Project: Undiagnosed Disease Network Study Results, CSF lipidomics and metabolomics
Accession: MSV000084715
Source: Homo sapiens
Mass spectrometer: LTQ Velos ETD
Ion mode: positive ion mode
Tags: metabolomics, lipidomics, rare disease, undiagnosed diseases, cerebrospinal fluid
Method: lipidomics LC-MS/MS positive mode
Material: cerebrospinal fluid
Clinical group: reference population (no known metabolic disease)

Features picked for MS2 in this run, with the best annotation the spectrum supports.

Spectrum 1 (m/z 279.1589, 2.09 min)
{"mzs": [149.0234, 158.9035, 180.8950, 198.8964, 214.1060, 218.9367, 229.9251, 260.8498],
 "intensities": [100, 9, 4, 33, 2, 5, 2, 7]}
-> C16H23O4+; most likely C16H22O4 as [M+H]+. No structure assigned. Likely class: Benzene and substituted derivatives.
Chance of each structure for C16H22O4 [M+H]+: Diisobutyl phthalate, CC(C)COC(=O)c1ccccc1C(=O)OCC(C)C (0.20); Octyl hydrogen phthalate, CCCCCCCCOC(=O)c1ccccc1C(=O)O (0.07); Dibutyl phthalate, CCCCOC(=O)c1ccccc1C(=O)OCCCC (0.05); other (0.68)
Peak assignments: 149.0234 C8H5O3+ (loss of C8H18O)

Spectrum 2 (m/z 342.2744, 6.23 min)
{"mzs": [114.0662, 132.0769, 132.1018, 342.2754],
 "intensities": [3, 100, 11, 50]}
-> C18H36N3O3+; most likely C18H35N3O3 as [M+H]+. No structure assigned. Likely class: Carboxylic acids and derivatives.
Chance of each structure for C18H35N3O3 [M+H]+: 2-[methyl-(N-tetradecanoylcarbamimidoyl)amino]acetic acid, CCCCCCCCCCCCCC(=O)N=C(N)N(C)CC(=O)O (0.22); other (0.78)
Peak assignments: 342.2754 C18H36N3O3+ precursor; 132.1018 C6H14NO2+; 132.0769 C4H10N3O2+

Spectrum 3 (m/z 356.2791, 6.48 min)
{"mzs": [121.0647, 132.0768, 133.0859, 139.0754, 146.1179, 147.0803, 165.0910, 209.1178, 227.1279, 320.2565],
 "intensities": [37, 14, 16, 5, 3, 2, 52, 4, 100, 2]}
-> Ion formula C20H38NO4+; adduct and structure open. Likely class: Benzene and substituted derivatives.
Peak assignments: 227.1279 C12H19O4+ (loss of C8H19N); 165.0910 C10H13O2+ (loss of C10H25NO2); 139.0754 C8H11O2+; 121.0647 C8H9O+

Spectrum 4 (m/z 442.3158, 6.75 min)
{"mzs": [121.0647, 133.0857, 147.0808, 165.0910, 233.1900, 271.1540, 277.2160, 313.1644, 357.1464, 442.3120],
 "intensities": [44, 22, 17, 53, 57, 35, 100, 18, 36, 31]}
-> C24H44NO6+; most likely C24H40O6 as [M+NH4]+. No structure assigned. Likely class: Benzene and substituted derivatives.
Peak assignments: 442.3120 C24H44NO6+ precursor; 313.1644 C16H25O6+ (loss of C8H19N); 277.2160 C18H29O2+ (loss of C6H15NO4); 271.1540 C14H23O5+ (loss of C10H21NO); 233.1900 C16H25O+; 165.0910 C10H13O2+; 147.0808 C10H11O+; 121.0647 C8H9O+

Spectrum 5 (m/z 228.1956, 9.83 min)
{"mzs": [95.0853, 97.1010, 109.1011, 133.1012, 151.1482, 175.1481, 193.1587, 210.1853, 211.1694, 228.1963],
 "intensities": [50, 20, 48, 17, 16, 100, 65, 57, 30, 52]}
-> Ion formula C13H26NO2+; adduct and structure open.
Peak assignments: 228.1963 C13H26NO2+ precursor; 211.1694 C13H23O2+ (loss of NH3); 210.1853 C13H24NO+ (loss of H2O); 193.1587 C13H21O+ (loss of H2O + NH3); 175.1481 C13H19+ (loss of 2 H2O + NH3); 151.1482 C11H19+ (loss of C2H7NO2); 133.1012 C10H13+ (loss of C3H13NO2); 109.1011 C8H13+ (loss of C5H13NO2); 97.1010 C7H13+ (loss of C6H13NO2); 95.0853 C7H11+ (loss of C6H15NO2)

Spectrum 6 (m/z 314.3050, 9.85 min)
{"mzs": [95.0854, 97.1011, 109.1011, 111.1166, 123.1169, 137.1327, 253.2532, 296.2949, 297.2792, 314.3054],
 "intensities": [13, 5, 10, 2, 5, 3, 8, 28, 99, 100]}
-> Putatively Heptadecanoyl Ethanolamide (C19H39NO2, [M+H]+): CCCCCCCCCCCCCCCCC(=O)NCCO The spectrum does not place double bonds or branches. Class: Organic nitrogen compounds / Organonitrogen compounds.
Peak assignments: 314.3054 C19H40NO2+ precursor; 297.2792 C19H37O2+ (loss of NH3); 296.2949 C19H38NO+ (loss of H2O); 253.2532 C17H33O+ (loss of C2H7NO); 123.1169 C9H15+ (loss of C10H25NO2); 111.1166 C8H15+; 109.1011 C8H13+; 97.1011 C7H13+; 95.0854 C7H11+

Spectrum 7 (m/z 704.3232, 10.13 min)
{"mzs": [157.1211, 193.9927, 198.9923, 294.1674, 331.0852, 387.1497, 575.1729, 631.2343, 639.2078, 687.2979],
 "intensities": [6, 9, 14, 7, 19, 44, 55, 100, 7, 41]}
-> Precursor ion composition C38H44F2N5O6+; no structure assigned.
Peak assignments: 687.2979 C38H41F2N4O6+ (loss of NH3); 631.2343 C34H33F2N4O6+ (loss of C4H11N); 575.1729 C30H25F2N4O6+ (loss of C8H19N); 331.0852 C12H13F2N4O5+; 294.1674 C17H22F2NO+

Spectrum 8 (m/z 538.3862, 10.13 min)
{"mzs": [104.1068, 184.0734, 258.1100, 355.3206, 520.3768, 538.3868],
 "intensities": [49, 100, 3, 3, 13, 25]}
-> LPC 19:0, C27H56NO7P, [M+H]+; lysophosphatidylcholine by its class-specific fragments. The spectrum gives chain length, not branching or attachment site.
Peak assignments: 538.3868 C27H57NO7P+ precursor; 520.3768 C27H55NO6P+ (loss of H2O); 184.0734 C5H15NO4P+; 104.1068 C5H14NO+

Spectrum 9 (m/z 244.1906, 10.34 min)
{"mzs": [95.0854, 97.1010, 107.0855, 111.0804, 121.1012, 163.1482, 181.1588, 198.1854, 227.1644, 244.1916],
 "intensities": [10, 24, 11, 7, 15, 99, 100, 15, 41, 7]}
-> Ion formula C13H26NO3+; adduct and structure open.
Peak assignments: 244.1916 C13H26NO3+ precursor; 227.1644 C13H23O3+ (loss of NH3); 198.1854 C12H24NO+ (loss of CH2O2); 181.1588 C12H21O+ (loss of CH5NO2); 163.1482 C12H19+ (loss of CH7NO3); 121.1012 C9H13+ (loss of C4H13NO3); 111.0804 C7H11O+ (loss of C6H15NO2); 107.0855 C8H11+ (loss of C5H15NO3); 97.1010 C7H13+ (loss of C6H13NO3); 95.0854 C7H11+ (loss of C6H15NO3)

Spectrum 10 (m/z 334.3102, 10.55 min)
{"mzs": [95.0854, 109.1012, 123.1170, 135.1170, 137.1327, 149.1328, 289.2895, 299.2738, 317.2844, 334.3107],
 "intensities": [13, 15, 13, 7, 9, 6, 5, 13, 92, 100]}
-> Ion formula C22H40NO+; adduct and structure open.
Peak assignments: 334.3107 C22H40NO+ precursor; 317.2844 C22H37O+ (loss of NH3); 299.2738 C22H35+ (loss of H2O + NH3); 289.2895 C21H37+ (loss of CH3NO); 149.1328 C11H17+ (loss of C11H23NO); 137.1327 C10H17+ (loss of C12H23NO); 135.1170 C10H15+ (loss of C12H25NO); 123.1170 C9H15+; 109.1012 C8H13+; 95.0854 C7H11+

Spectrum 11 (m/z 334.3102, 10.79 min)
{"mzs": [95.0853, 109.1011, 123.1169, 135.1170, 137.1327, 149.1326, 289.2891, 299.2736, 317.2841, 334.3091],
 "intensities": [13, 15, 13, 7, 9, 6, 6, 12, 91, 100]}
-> Ion formula C22H40NO+; adduct and structure open.
Peak assignments: 334.3091 C22H40NO+ precursor; 317.2841 C22H37O+ (loss of NH3); 299.2736 C22H35+ (loss of H2O + NH3); 289.2891 C21H37+ (loss of CH3NO); 149.1326 C11H17+ (loss of C11H23NO); 137.1327 C10H17+ (loss of C12H23NO); 135.1170 C10H15+ (loss of C12H25NO); 123.1169 C9H15+; 109.1011 C8H13+; 95.0853 C7H11+

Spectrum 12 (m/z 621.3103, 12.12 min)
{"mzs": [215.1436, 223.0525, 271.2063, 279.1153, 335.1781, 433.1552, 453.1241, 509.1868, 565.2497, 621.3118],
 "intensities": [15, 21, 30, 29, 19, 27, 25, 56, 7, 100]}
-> C33H51O7P2+; most likely C33H50O7P2 as [M+H]+. No structure assigned. Likely class: Benzene and substituted derivatives.
Chance of each structure for C33H50O7P2 [M+H]+: CC(C)(C)c1ccc(OP2OCC3(CO2)COP(=O)(Oc2ccc(C(C)(C)C)cc2C(C)(C)C)OC3)c(C(C)(C)C)c1 (0.30); CC(C)(C)c1ccc(OP2(=O)OCC3(CO2)COP(=O)(c2ccc(C(C)(C)C)cc2C(C)(C)C)OC3)c(C(C)(C)C)c1 (in silico) (0.04); other (0.66)
Peak assignments: 621.3118 C33H51O7P2+ precursor; 565.2497 C29H43O7P2+ (loss of C4H8); 509.1868 C25H35O7P2+ (loss of C8H16); 453.1241 C21H27O7P2+ (loss of C12H24); 433.1552 C19H31O7P2+ (loss of C14H20); 335.1781 C19H28O3P+; 279.1153 C15H20O3P+; 271.2063 C19H27O+; 223.0525 C11H12O3P+; 215.1436 C15H19O+

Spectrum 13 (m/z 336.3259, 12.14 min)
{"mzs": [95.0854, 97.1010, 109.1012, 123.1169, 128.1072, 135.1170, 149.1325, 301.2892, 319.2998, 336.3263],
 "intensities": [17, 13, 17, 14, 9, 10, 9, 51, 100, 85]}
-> Ion formula C22H42NO+; adduct and structure open.
Peak assignments: 336.3263 C22H42NO+ precursor; 319.2998 C22H39O+ (loss of NH3); 301.2892 C22H37+ (loss of H2O + NH3); 149.1325 C11H17+ (loss of C11H25NO); 135.1170 C10H15+; 128.1072 C7H14NO+; 123.1169 C9H15+; 109.1012 C8H13+; 97.1010 C7H13+; 95.0854 C7H11+

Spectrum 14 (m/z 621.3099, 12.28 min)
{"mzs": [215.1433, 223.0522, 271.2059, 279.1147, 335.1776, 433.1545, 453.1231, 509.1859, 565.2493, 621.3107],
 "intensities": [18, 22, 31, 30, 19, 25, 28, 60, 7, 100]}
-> C33H51O7P2+; most likely C33H50O7P2 as [M+H]+. No structure assigned. Likely class: Benzene and substituted derivatives.
Chance of each structure for C33H50O7P2 [M+H]+: CC(C)(C)c1ccc(OP2OCC3(CO2)COP(=O)(Oc2ccc(C(C)(C)C)cc2C(C)(C)C)OC3)c(C(C)(C)C)c1 (0.30); CC(C)(C)c1ccc(OP2(=O)OCC3(CO2)COP(=O)(c2ccc(C(C)(C)C)cc2C(C)(C)C)OC3)c(C(C)(C)C)c1 (in silico) (0.04); other (0.66)
Peak assignments: 621.3107 C33H51O7P2+ precursor; 565.2493 C29H43O7P2+ (loss of C4H8); 509.1859 C25H35O7P2+ (loss of C8H16); 453.1231 C21H27O7P2+ (loss of C12H24); 433.1545 C19H31O7P2+ (loss of C14H20); 335.1776 C19H28O3P+; 279.1147 C15H20O3P+; 271.2059 C19H27O+; 223.0522 C11H12O3P+; 215.1433 C15H19O+

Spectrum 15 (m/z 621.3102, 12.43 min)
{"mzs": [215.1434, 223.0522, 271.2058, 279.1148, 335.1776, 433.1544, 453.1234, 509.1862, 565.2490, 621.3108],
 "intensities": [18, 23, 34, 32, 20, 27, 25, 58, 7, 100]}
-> C33H51O7P2+; most likely C33H50O7P2 as [M+H]+. No structure assigned.
Chance of each structure for C33H50O7P2 [M+H]+: CC(C)(C)c1ccc(OP2OCC3(CO2)COP(=O)(Oc2ccc(C(C)(C)C)cc2C(C)(C)C)OC3)c(C(C)(C)C)c1 (0.30); CC(C)(C)c1ccc(OP2(=O)OCC3(CO2)COP(=O)(c2ccc(C(C)(C)C)cc2C(C)(C)C)OC3)c(C(C)(C)C)c1 (in silico) (0.04); other (0.66)
Peak assignments: 621.3108 C33H51O7P2+ precursor; 565.2490 C29H43O7P2+ (loss of C4H8); 509.1862 C25H35O7P2+ (loss of C8H16); 453.1234 C21H27O7P2+ (loss of C12H24); 433.1544 C19H31O7P2+ (loss of C14H20); 335.1776 C19H28O3P+; 279.1148 C15H20O3P+; 271.2058 C19H27O+; 223.0522 C11H12O3P+; 215.1434 C15H19O+

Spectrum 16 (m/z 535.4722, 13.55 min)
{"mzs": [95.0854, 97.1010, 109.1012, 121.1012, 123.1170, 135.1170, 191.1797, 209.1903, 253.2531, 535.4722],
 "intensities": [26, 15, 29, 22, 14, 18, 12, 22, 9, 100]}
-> Ion formula C34H63O4+; adduct and structure open.
Peak assignments: 535.4722 C34H63O4+ precursor; 253.2531 C17H33O+; 209.1903 C14H25O+; 191.1797 C14H23+; 135.1170 C10H15+; 123.1170 C9H15+; 121.1012 C9H13+; 109.1012 C8H13+; 97.1010 C7H13+; 95.0854 C7H11+

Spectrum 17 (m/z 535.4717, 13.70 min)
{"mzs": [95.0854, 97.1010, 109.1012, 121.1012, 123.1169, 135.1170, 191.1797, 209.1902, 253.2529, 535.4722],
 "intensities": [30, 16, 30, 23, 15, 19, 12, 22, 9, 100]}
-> Ion formula C34H63O4+; adduct and structure open. Likely class: Glycerolipids.
Peak assignments: 535.4722 C34H63O4+ precursor; 253.2529 C17H33O+; 209.1902 C14H25O+; 191.1797 C14H23+; 135.1170 C10H15+; 123.1169 C9H15+; 121.1012 C9H13+; 109.1012 C8H13+; 97.1010 C7H13+; 95.0854 C7H11+

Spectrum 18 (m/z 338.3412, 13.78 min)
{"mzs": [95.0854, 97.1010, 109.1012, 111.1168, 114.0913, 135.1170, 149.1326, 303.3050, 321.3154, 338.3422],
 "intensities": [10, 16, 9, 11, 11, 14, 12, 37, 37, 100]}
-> [M+H]+ of FA 22:1 amide, C22H43NO; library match, given at the level the spectrum supports. Class: fatty acid amide.
Peak assignments: 338.3422 C22H44NO+ precursor; 321.3154 C22H41O+ (loss of NH3); 303.3050 C22H39+ (loss of H2O + NH3); 149.1326 C11H17+ (loss of C11H27NO); 135.1170 C10H15+; 114.0913 C6H12NO+; 111.1168 C8H15+; 109.1012 C8H13+; 97.1010 C7H13+

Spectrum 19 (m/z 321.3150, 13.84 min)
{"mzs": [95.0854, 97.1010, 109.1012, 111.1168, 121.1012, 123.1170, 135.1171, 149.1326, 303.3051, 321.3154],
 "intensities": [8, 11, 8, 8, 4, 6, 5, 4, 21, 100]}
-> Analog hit: Lactobacillic acid | CCCCCCC1CC1CCCCCCCCCC(=O)O | [M+H-H2O]+ | delta +42.0470 | +C3H6. Ion formula C22H41O+. Co-elutes with 18, which gives this ion as a fragment: possibly formed in the source.
Peak assignments: 321.3154 C22H41O+ precursor; 303.3051 C22H39+ (loss of H2O); 149.1326 C11H17+ (loss of C11H24O); 135.1171 C10H15+ (loss of C12H26O); 123.1170 C9H15+ (loss of C13H26O); 121.1012 C9H13+; 111.1168 C8H15+; 109.1012 C8H13+; 97.1010 C7H13+; 95.0854 C7H11+

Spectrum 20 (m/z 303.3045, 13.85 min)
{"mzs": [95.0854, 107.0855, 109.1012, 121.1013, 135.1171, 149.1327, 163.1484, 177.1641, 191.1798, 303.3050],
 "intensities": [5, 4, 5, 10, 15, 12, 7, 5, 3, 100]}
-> Ion formula C22H39+; adduct and structure open. Possibly formed in the source.
Peak assignments: 303.3050 C22H39+ precursor; 191.1798 C14H23+ (loss of C8H16); 177.1641 C13H21+ (loss of C9H18); 163.1484 C12H19+ (loss of C10H20); 149.1327 C11H17+ (loss of C11H22); 135.1171 C10H15+ (loss of C12H24); 121.1013 C9H13+ (loss of C13H26); 109.1012 C8H13+ (loss of C14H26); 107.0855 C8H11+ (loss of C14H28); 95.0854 C7H11+

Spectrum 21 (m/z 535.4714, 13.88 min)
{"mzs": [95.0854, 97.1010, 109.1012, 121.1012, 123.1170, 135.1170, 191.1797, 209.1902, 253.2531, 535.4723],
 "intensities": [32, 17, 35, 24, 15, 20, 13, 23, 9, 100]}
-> Ion formula C34H63O4+; adduct and structure open. Likely class: Glycerolipids.
Peak assignments: 535.4723 C34H63O4+ precursor; 253.2531 C17H33O+; 209.1902 C14H25O+; 191.1797 C14H23+; 135.1170 C10H15+; 123.1170 C9H15+; 121.1012 C9H13+; 109.1012 C8H13+; 97.1010 C7H13+; 95.0854 C7H11+

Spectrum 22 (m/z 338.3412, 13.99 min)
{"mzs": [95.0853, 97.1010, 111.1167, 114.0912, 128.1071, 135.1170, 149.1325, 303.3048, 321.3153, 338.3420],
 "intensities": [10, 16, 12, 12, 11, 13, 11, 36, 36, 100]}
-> C22H43NO, seen as [M+H]+: FA 22:1 amide. (fatty acid amide).
Peak assignments: 338.3420 C22H44NO+ precursor; 321.3153 C22H41O+ (loss of NH3); 303.3048 C22H39+ (loss of H2O + NH3); 149.1325 C11H17+ (loss of C11H27NO); 135.1170 C10H15+; 128.1071 C7H14NO+; 114.0912 C6H12NO+; 111.1167 C8H15+; 97.1010 C7H13+

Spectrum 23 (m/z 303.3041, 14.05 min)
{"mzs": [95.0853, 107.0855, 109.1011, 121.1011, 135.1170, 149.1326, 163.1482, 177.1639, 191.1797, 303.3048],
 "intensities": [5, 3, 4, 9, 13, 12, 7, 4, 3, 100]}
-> Ion formula C22H39+; adduct and structure open. Possibly formed in the source.
Peak assignments: 303.3048 C22H39+ precursor; 191.1797 C14H23+ (loss of C8H16); 177.1639 C13H21+ (loss of C9H18); 163.1482 C12H19+ (loss of C10H20); 149.1326 C11H17+ (loss of C11H22); 135.1170 C10H15+ (loss of C12H24); 121.1011 C9H13+ (loss of C13H26); 109.1011 C8H13+ (loss of C14H26); 107.0855 C8H11+ (loss of C14H28); 95.0853 C7H11+

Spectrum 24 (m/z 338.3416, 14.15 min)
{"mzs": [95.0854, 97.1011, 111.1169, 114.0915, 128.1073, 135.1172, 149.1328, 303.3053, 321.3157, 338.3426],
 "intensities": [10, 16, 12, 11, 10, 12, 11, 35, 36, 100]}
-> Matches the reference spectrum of FA 22:1 amide: C22H43NO, ion [M+H]+.
Peak assignments: 338.3426 C22H44NO+ precursor; 321.3157 C22H41O+ (loss of NH3); 303.3053 C22H39+ (loss of H2O + NH3); 149.1328 C11H17+ (loss of C11H27NO); 135.1172 C10H15+; 128.1073 C7H14NO+; 114.0915 C6H12NO+; 111.1169 C8H15+; 97.1011 C7H13+

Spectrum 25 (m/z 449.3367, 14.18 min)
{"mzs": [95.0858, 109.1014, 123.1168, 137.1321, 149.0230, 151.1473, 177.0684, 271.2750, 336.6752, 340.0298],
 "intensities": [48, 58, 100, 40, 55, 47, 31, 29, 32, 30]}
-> Ion formula C26H45N2O4+; adduct and structure open.
Peak assignments: 271.2750 C16H35N2O+ (loss of C10H10O3); 151.1473 C11H19+; 149.0230 C8H5O3+; 137.1321 C10H17+; 123.1168 C9H15+; 109.1014 C8H13+; 95.0858 C7H11+

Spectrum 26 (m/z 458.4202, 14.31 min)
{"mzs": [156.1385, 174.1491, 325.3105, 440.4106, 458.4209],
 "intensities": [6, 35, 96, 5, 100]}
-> C27H56NO4+; most likely C27H55NO4 as [M+H]+. No structure assigned. Likely class: Fatty Acyls.
Chance of each structure for C27H55NO4 [M+H]+: CCCCCCCCCCCCCCCCCC(=O)OC(C)CN(CC(C)O)CC(C)O (in silico) (0.10); other (0.90)
Peak assignments: 458.4209 C27H56NO4+ precursor; 440.4106 C27H54NO3+ (loss of H2O); 325.3105 C21H41O2+ (loss of C6H15NO2); 174.1491 C9H20NO2+; 156.1385 C9H18NO+

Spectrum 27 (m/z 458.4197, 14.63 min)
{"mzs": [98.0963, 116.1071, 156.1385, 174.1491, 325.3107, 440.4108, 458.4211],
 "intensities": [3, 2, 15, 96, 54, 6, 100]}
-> C27H56NO4+; most likely C27H55NO4 as [M+H]+. No structure assigned. Likely class: Fatty Acyls.
Chance of each structure for C27H55NO4 [M+H]+: CCCCCCCCCCCCCCCCCC(=O)OC(C)CN(CC(C)O)CC(C)O (in silico) (0.10); other (0.90)
Peak assignments: 458.4211 C27H56NO4+ precursor; 440.4108 C27H54NO3+ (loss of H2O); 325.3107 C21H41O2+ (loss of C6H15NO2); 174.1491 C9H20NO2+; 156.1385 C9H18NO+

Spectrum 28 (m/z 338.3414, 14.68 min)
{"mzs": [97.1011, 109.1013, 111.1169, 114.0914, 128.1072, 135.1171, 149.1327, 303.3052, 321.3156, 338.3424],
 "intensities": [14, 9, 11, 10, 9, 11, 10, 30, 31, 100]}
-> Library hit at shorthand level: FA 22:1 amide | C22H43NO | [M+H]+. (fatty acid amide).
Peak assignments: 338.3424 C22H44NO+ precursor; 321.3156 C22H41O+ (loss of NH3); 303.3052 C22H39+ (loss of H2O + NH3); 149.1327 C11H17+ (loss of C11H27NO); 135.1171 C10H15+; 128.1072 C7H14NO+; 114.0914 C6H12NO+; 111.1169 C8H15+; 109.1013 C8H13+; 97.1011 C7H13+

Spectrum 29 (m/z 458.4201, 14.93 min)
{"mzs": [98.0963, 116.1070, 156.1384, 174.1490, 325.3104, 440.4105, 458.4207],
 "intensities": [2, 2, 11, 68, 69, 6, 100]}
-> C27H56NO4+; most likely C27H55NO4 as [M+H]+. No structure assigned. Likely class: Fatty Acyls.
Chance of each structure for C27H55NO4 [M+H]+: CCCCCCCCCCCCCCCCCC(=O)OC(C)CN(CC(C)O)CC(C)O (in silico) (0.10); other (0.90)
Peak assignments: 458.4207 C27H56NO4+ precursor; 440.4105 C27H54NO3+ (loss of H2O); 325.3104 C21H41O2+ (loss of C6H15NO2); 174.1490 C9H20NO2+; 156.1384 C9H18NO+

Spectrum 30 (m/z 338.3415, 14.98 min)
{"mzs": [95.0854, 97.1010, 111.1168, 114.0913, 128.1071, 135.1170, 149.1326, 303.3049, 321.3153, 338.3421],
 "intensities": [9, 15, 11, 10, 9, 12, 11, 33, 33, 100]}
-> FA 22:1 amide, C22H43NO, [M+H]+ (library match). Belongs to fatty acid amide.
Peak assignments: 338.3421 C22H44NO+ precursor; 321.3153 C22H41O+ (loss of NH3); 303.3049 C22H39+ (loss of H2O + NH3); 149.1326 C11H17+ (loss of C11H27NO); 135.1170 C10H15+; 128.1071 C7H14NO+; 114.0913 C6H12NO+; 111.1168 C8H15+; 97.1010 C7H13+

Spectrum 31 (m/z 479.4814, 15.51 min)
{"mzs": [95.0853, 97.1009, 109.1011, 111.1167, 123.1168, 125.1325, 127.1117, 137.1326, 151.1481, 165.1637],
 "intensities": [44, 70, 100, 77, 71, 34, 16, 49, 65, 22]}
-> Precursor ion composition C32H63O2+; no structure assigned.
Peak assignments: 165.1637 C12H21+; 151.1481 C11H19+; 137.1326 C10H17+; 127.1117 C8H15O+; 125.1325 C9H17+; 123.1168 C9H15+; 111.1167 C8H15+; 109.1011 C8H13+; 97.1009 C7H13+; 95.0853 C7H11+

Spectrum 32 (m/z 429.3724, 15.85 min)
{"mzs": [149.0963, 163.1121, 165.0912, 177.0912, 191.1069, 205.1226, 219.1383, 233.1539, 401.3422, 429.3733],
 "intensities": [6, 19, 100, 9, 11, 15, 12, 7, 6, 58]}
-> Ion formula C29H49O2+; adduct and structure open.
Peak assignments: 429.3733 C29H49O2+ precursor; 401.3422 C27H45O2+ (loss of C2H4); 233.1539 C15H21O2+ (loss of C14H28); 219.1383 C14H19O2+; 205.1226 C13H17O2+; 191.1069 C12H15O2+; 177.0912 C11H13O2+; 165.0912 C10H13O2+; 163.1121 C11H15O+; 149.0963 C10H13O+

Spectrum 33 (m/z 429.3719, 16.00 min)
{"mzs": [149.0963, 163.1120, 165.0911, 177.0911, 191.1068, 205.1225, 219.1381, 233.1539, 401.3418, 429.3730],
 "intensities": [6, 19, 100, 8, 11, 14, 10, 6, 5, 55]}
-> Ion formula C29H49O2+; adduct and structure open.
Peak assignments: 429.3730 C29H49O2+ precursor; 401.3418 C27H45O2+ (loss of C2H4); 233.1539 C15H21O2+ (loss of C14H28); 219.1381 C14H19O2+; 205.1225 C13H17O2+; 191.1068 C12H15O2+; 177.0911 C11H13O2+; 165.0911 C10H13O2+; 163.1120 C11H15O+; 149.0963 C10H13O+

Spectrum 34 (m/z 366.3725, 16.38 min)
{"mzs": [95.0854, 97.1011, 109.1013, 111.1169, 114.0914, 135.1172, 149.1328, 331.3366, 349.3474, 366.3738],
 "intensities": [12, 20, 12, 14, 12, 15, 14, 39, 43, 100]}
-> C24H48NO+; most likely C24H47NO as [M+H]+. No structure assigned. Likely class: Fatty Acyls.
Peak assignments: 366.3738 C24H48NO+ precursor; 349.3474 C24H45O+ (loss of NH3); 331.3366 C24H43+ (loss of H2O + NH3); 149.1328 C11H17+; 135.1172 C10H15+; 114.0914 C6H12NO+; 111.1169 C8H15+; 109.1013 C8H13+; 97.1011 C7H13+; 95.0854 C7H11+

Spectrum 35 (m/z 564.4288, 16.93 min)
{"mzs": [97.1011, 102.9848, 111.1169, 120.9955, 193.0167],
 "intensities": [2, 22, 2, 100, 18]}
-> Ion formula C30H62NO6S+; adduct and structure open.
Peak assignments: 193.0167 C6H9O5S+; 120.9955 C3H5O3S+; 102.9848 C3H3O2S+

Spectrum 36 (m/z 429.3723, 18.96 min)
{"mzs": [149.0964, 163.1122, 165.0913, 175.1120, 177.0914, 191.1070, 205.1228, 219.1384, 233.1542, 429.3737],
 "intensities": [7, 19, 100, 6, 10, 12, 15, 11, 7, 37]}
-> Ion formula C29H49O2+; adduct and structure open. Likely class: Prenol lipids.
Peak assignments: 429.3737 C29H49O2+ precursor; 233.1542 C15H21O2+ (loss of C14H28); 219.1384 C14H19O2+; 205.1228 C13H17O2+; 191.1070 C12H15O2+; 177.0914 C11H13O2+; 175.1120 C12H15O+; 165.0913 C10H13O2+; 163.1122 C11H15O+; 149.0964 C10H13O+

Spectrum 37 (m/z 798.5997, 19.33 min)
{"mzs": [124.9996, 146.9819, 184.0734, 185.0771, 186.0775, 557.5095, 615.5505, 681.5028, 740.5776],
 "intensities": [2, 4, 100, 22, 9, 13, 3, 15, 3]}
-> C45H85NO8P+; most likely C45H84NO8P as [M+H]+. No structure assigned. Likely class: Glycerophospholipids.
Peak assignments: 681.5028 C43H70O4P+ (loss of C2H15NO4); 184.0734 C5H15NO4P+

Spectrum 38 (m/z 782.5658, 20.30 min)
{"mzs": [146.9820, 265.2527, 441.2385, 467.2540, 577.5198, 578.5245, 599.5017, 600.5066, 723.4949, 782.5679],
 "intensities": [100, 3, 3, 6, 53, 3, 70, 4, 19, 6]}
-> Lipid PC 34:1 (C42H82NO8P, [M+Na]+); chains and positions are not fixed.
Peak assignments: 782.5679 C42H82NNaO8P+ precursor; 723.4949 C39H73NaO8P+ (loss of C3H9N); 577.5198 C37H69O4+; 467.2540 C23H41NaO6P+; 146.9820 C2H5NaO4P+
